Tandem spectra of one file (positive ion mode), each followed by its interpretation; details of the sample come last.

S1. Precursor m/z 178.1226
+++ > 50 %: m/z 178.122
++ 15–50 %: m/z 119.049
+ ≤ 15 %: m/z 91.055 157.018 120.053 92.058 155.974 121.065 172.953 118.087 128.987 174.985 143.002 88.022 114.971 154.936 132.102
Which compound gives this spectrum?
The ion is C11H16NO+. Retention time: 19 s.
Peak assignments: 91.055 C7H7+ (loss of C4H9NO); 119.049 C8H7O+ (loss of C3H9N); 178.122 precursor

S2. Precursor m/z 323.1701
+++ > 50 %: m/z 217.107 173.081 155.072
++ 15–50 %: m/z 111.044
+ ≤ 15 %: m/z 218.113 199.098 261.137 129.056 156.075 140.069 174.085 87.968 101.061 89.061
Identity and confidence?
The ion is C14H27O8+. Class: Fatty Acyls. Retention time: 54 s.
Peak assignments: 111.044 C6H7O2+; 129.056 C6H9O3+ (loss of C8H18O5); 155.072 C8H11O3+ (loss of C6H16O5); 173.081 C8H13O4+ (loss of C6H14O4); 217.107 C10H17O5+ (loss of C4H10O3); 261.137 C12H21O6+ (loss of C2H6O2)

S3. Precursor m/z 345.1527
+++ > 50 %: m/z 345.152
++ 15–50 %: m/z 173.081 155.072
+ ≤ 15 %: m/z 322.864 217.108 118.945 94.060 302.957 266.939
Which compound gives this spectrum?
The ion is C14H26NaO8+. Another ion of the same compound would help confirm this. Retention time: 39 s.
Peak assignments: 155.072 C8H11O3+ (loss of C6H15NaO5); 173.081 C8H13O4+ (loss of C6H13NaO4); 217.108 C10H17O5+ (loss of C4H9NaO3); 345.152 precursor

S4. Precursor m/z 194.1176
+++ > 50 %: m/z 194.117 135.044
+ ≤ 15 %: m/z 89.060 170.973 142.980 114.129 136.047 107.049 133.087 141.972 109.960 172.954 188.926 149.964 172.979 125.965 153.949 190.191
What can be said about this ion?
The ion is C11H16NO2+. Retention time: 50 s.
Peak assignments: 107.049 C7H7O+ (loss of C4H9NO); 135.044 C8H7O2+ (loss of C3H9N); 194.117 precursor

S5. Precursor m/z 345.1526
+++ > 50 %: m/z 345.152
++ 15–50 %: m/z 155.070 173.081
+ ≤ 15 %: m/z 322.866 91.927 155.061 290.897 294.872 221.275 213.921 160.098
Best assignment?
The ion is C14H26NaO8+. Another ion of the same compound would help confirm this. Retention time: 56 s.

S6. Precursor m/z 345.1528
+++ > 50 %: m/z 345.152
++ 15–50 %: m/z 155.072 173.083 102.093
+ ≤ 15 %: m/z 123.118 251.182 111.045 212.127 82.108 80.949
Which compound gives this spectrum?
The ion is C14H26NaO8+. Another ion of the same compound would help confirm this. Retention time: 22 s.
Peak assignments: 111.045 C6H7O2+; 123.118 C9H15+; 155.072 C8H11O3+ (loss of C6H15NaO5); 173.083 C8H13O4+ (loss of C6H13NaO4); 345.152 precursor

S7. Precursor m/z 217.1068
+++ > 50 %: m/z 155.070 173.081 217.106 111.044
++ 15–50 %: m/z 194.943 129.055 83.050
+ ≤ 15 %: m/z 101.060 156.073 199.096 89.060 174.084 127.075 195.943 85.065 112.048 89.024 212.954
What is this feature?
The ion is C10H17O5+. Retention time: 47 s.
Peak assignments: 83.050 C5H7O+ (loss of C5H10O4); 89.060 C4H9O2+ (loss of C6H8O3); 101.060 C5H9O2+ (loss of C5H8O3); 111.044 C6H7O2+ (loss of C4H10O3); 127.075 C7H11O2+ (loss of C3H6O3); 129.055 C6H9O3+ (loss of C4H8O2); 155.070 C8H11O3+ (loss of C2H6O2); 173.081 C8H13O4+ (loss of C2H4O); 199.096 C10H15O4+ (loss of H2O); 217.106 precursor

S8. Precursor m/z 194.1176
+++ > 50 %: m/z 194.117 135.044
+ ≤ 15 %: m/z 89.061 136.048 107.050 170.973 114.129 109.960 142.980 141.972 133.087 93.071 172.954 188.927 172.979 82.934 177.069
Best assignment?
The ion is C11H16NO2+. Retention time: 61 s.
Peak assignments: 107.050 C7H7O+ (loss of C4H9NO); 135.044 C8H7O2+ (loss of C3H9N); 194.117 precursor

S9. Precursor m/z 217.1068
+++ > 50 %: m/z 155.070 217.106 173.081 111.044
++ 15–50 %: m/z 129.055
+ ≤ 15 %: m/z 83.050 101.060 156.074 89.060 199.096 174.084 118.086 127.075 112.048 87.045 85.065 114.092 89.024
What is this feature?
The ion is C10H17O5+. Retention time: 25 s.
Peak assignments: 83.050 C5H7O+ (loss of C5H10O4); 89.060 C4H9O2+ (loss of C6H8O3); 101.060 C5H9O2+ (loss of C5H8O3); 111.044 C6H7O2+ (loss of C4H10O3); 127.075 C7H11O2+ (loss of C3H6O3); 129.055 C6H9O3+ (loss of C4H8O2); 155.070 C8H11O3+ (loss of C2H6O2); 173.081 C8H13O4+ (loss of C2H4O); 199.096 C10H15O4+ (loss of H2O); 217.106 precursor

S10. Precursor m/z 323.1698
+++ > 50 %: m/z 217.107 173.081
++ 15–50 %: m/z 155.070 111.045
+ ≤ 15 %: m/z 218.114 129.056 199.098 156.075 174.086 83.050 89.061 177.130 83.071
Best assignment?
The ion is C14H27O8+. Retention time: 41 s.
Peak assignments: 111.045 C6H7O2+; 129.056 C6H9O3+ (loss of C8H18O5); 155.070 C8H11O3+ (loss of C6H16O5); 173.081 C8H13O4+ (loss of C6H14O4); 217.107 C10H17O5+ (loss of C4H10O3)

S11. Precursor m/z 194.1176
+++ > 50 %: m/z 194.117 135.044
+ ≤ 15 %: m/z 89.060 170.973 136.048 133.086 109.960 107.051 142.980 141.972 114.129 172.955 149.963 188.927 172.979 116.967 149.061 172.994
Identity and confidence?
The ion is C11H16NO2+. Retention time: 44 s.
Peak assignments: 107.051 C7H7O+ (loss of C4H9NO); 135.044 C8H7O2+ (loss of C3H9N); 194.117 precursor

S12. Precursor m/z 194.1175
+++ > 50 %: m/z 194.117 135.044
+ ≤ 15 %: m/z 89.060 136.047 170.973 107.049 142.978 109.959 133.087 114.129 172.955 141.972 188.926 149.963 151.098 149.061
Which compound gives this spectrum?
The ion is C11H16NO2+. Retention time: 56 s.
Peak assignments: 107.049 C7H7O+ (loss of C4H9NO); 135.044 C8H7O2+ (loss of C3H9N); 194.117 precursor

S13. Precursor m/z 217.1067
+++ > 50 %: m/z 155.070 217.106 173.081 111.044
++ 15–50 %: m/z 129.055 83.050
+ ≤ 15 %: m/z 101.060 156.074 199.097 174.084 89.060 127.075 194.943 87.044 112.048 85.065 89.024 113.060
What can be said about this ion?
The ion is C10H17O5+. Retention time: 31 s.
Peak assignments: 83.050 C5H7O+ (loss of C5H10O4); 89.060 C4H9O2+ (loss of C6H8O3); 101.060 C5H9O2+ (loss of C5H8O3); 111.044 C6H7O2+ (loss of C4H10O3); 127.075 C7H11O2+ (loss of C3H6O3); 129.055 C6H9O3+ (loss of C4H8O2); 155.070 C8H11O3+ (loss of C2H6O2); 173.081 C8H13O4+ (loss of C2H4O); 199.097 C10H15O4+ (loss of H2O); 217.106 precursor

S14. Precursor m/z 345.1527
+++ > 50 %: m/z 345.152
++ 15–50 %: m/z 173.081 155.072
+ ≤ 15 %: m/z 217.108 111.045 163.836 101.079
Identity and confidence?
The ion is C14H26NaO8+. Class: Fatty Acyls. Another ion of the same compound would help confirm this. Retention time: 28 s.
Peak assignments: 111.045 C6H7O2+; 155.072 C8H11O3+ (loss of C6H15NaO5); 173.081 C8H13O4+ (loss of C6H13NaO4); 217.108 C10H17O5+ (loss of C4H9NaO3); 345.152 precursor

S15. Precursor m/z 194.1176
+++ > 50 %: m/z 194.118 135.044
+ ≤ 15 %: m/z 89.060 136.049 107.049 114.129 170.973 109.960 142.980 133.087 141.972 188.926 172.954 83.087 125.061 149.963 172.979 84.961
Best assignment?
The ion is C11H16NO2+. Retention time: 67 s.
Peak assignments: 107.049 C7H7O+ (loss of C4H9NO); 135.044 C8H7O2+ (loss of C3H9N); 194.118 precursor

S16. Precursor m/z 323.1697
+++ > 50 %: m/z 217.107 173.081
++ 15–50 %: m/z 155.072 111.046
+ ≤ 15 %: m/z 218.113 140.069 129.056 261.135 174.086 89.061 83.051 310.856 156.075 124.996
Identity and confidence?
The ion is C14H27O8+. Retention time: 61 s.
Peak assignments: 89.061 C4H9O2+; 111.046 C6H7O2+; 129.056 C6H9O3+ (loss of C8H18O5); 155.072 C8H11O3+ (loss of C6H16O5); 173.081 C8H13O4+ (loss of C6H14O4); 217.107 C10H17O5+ (loss of C4H10O3); 261.135 C12H21O6+ (loss of C2H6O2)

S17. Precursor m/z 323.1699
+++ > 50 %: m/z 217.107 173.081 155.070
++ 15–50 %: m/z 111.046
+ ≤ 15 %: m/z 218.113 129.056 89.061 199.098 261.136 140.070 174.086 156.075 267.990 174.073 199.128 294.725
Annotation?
The ion is C14H27O8+. Retention time: 68 s.
Peak assignments: 89.061 C4H9O2+; 111.046 C6H7O2+; 129.056 C6H9O3+ (loss of C8H18O5); 155.070 C8H11O3+ (loss of C6H16O5); 173.081 C8H13O4+ (loss of C6H14O4); 217.107 C10H17O5+ (loss of C4H10O3)

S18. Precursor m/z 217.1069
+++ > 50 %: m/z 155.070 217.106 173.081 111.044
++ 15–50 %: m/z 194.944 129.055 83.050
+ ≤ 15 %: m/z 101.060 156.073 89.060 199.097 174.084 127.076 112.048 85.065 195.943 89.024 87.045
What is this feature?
The ion is C10H17O5+. Retention time: 42 s.
Peak assignments: 83.050 C5H7O+ (loss of C5H10O4); 89.060 C4H9O2+ (loss of C6H8O3); 101.060 C5H9O2+ (loss of C5H8O3); 111.044 C6H7O2+ (loss of C4H10O3); 127.076 C7H11O2+ (loss of C3H6O3); 129.055 C6H9O3+ (loss of C4H8O2); 155.070 C8H11O3+ (loss of C2H6O2); 173.081 C8H13O4+ (loss of C2H4O); 199.097 C10H15O4+ (loss of H2O); 217.106 precursor

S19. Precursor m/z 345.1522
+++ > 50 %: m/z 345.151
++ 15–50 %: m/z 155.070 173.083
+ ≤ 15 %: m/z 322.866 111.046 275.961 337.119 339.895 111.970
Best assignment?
The ion is C14H26NaO8+. Another ion of the same compound would help confirm this. Retention time: 34 s.
Peak assignments: 111.046 C6H7O2+; 155.070 C8H11O3+ (loss of C6H15NaO5); 173.083 C8H13O4+ (loss of C6H13NaO4); 345.151 precursor

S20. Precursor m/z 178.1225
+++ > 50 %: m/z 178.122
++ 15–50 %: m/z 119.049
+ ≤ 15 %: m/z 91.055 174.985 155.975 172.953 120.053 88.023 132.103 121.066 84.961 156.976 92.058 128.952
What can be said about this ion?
The ion is C11H16NO+. Retention time: 57 s.
Peak assignments: 91.055 C7H7+ (loss of C4H9NO); 119.049 C8H7O+ (loss of C3H9N); 121.066 C8H9O+ (loss of C3H7N); 178.122 precursor

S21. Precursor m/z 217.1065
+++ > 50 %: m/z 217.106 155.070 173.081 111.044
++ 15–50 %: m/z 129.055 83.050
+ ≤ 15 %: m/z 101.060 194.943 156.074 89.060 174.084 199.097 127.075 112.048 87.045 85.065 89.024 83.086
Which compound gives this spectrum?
The ion is C10H17O5+. Retention time: 36 s.
Peak assignments: 83.050 C5H7O+ (loss of C5H10O4); 89.060 C4H9O2+ (loss of C6H8O3); 101.060 C5H9O2+ (loss of C5H8O3); 111.044 C6H7O2+ (loss of C4H10O3); 127.075 C7H11O2+ (loss of C3H6O3); 129.055 C6H9O3+ (loss of C4H8O2); 155.070 C8H11O3+ (loss of C2H6O2); 173.081 C8H13O4+ (loss of C2H4O); 199.097 C10H15O4+ (loss of H2O); 217.106 precursor

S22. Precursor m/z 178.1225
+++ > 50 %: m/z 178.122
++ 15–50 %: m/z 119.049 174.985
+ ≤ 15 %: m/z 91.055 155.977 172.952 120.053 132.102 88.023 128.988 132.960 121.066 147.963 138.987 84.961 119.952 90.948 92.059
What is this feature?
The ion is C11H16NO+. Retention time: 46 s.
Peak assignments: 91.055 C7H7+ (loss of C4H9NO); 119.049 C8H7O+ (loss of C3H9N); 178.122 precursor

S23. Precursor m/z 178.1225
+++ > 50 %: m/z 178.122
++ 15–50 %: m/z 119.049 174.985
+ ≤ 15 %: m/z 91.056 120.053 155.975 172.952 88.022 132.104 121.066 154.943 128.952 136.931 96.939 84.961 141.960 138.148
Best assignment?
The ion is C11H16NO+. Retention time: 52 s.
Peak assignments: 91.056 C7H7+ (loss of C4H9NO); 119.049 C8H7O+ (loss of C3H9N); 178.122 precursor

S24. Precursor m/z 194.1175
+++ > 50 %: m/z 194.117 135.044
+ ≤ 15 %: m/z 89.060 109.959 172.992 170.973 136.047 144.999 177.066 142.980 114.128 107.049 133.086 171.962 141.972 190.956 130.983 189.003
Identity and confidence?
The ion is C11H16NO2+. Retention time: 22 s.
Peak assignments: 107.049 C7H7O+ (loss of C4H9NO); 135.044 C8H7O2+ (loss of C3H9N); 194.117 precursor

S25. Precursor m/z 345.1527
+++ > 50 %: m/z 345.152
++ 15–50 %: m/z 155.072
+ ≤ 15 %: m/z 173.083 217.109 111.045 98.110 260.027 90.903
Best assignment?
The ion is C14H26NaO8+. Another ion of the same compound would help confirm this. Retention time: 50 s.
Peak assignments: 111.045 C6H7O2+; 155.072 C8H11O3+ (loss of C6H15NaO5); 173.083 C8H13O4+ (loss of C6H13NaO4); 217.109 C10H17O5+ (loss of C4H9NaO3); 345.152 precursor

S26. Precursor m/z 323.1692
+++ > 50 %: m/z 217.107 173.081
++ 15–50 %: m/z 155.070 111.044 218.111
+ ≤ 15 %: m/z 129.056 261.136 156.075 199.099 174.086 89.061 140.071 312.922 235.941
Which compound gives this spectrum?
The ion is C14H27O8+. Retention time: 16 s.
Peak assignments: 89.061 C4H9O2+; 111.044 C6H7O2+; 129.056 C6H9O3+ (loss of C8H18O5); 155.070 C8H11O3+ (loss of C6H16O5); 173.081 C8H13O4+ (loss of C6H14O4); 217.107 C10H17O5+ (loss of C4H10O3); 261.136 C12H21O6+ (loss of C2H6O2)

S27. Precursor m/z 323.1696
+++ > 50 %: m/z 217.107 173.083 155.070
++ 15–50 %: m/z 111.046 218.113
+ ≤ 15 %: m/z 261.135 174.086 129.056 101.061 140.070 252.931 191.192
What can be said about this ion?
The ion is C14H27O8+. Retention time: 49 s.
Peak assignments: 101.061 C5H9O2+; 111.046 C6H7O2+; 129.056 C6H9O3+ (loss of C8H18O5); 155.070 C8H11O3+ (loss of C6H16O5); 173.083 C8H13O4+ (loss of C6H14O4); 217.107 C10H17O5+ (loss of C4H10O3); 261.135 C12H21O6+ (loss of C2H6O2)

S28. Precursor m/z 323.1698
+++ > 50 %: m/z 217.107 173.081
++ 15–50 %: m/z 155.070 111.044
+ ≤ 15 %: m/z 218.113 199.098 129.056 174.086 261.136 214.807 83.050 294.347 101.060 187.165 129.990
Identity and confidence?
The ion is C14H27O8+. Retention time: 36 s.
Peak assignments: 111.044 C6H7O2+; 129.056 C6H9O3+ (loss of C8H18O5); 155.070 C8H11O3+ (loss of C6H16O5); 173.081 C8H13O4+ (loss of C6H14O4); 217.107 C10H17O5+ (loss of C4H10O3)

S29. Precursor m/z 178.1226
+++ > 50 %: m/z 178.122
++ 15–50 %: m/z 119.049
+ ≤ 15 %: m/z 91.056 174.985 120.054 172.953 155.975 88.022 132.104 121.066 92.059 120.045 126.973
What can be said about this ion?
The ion is C11H16NO+. Retention time: 63 s.
Peak assignments: 91.056 C7H7+ (loss of C4H9NO); 119.049 C8H7O+ (loss of C3H9N); 178.122 precursor

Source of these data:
Species: Homo sapiens
MS platform: Q Exactive
Preparation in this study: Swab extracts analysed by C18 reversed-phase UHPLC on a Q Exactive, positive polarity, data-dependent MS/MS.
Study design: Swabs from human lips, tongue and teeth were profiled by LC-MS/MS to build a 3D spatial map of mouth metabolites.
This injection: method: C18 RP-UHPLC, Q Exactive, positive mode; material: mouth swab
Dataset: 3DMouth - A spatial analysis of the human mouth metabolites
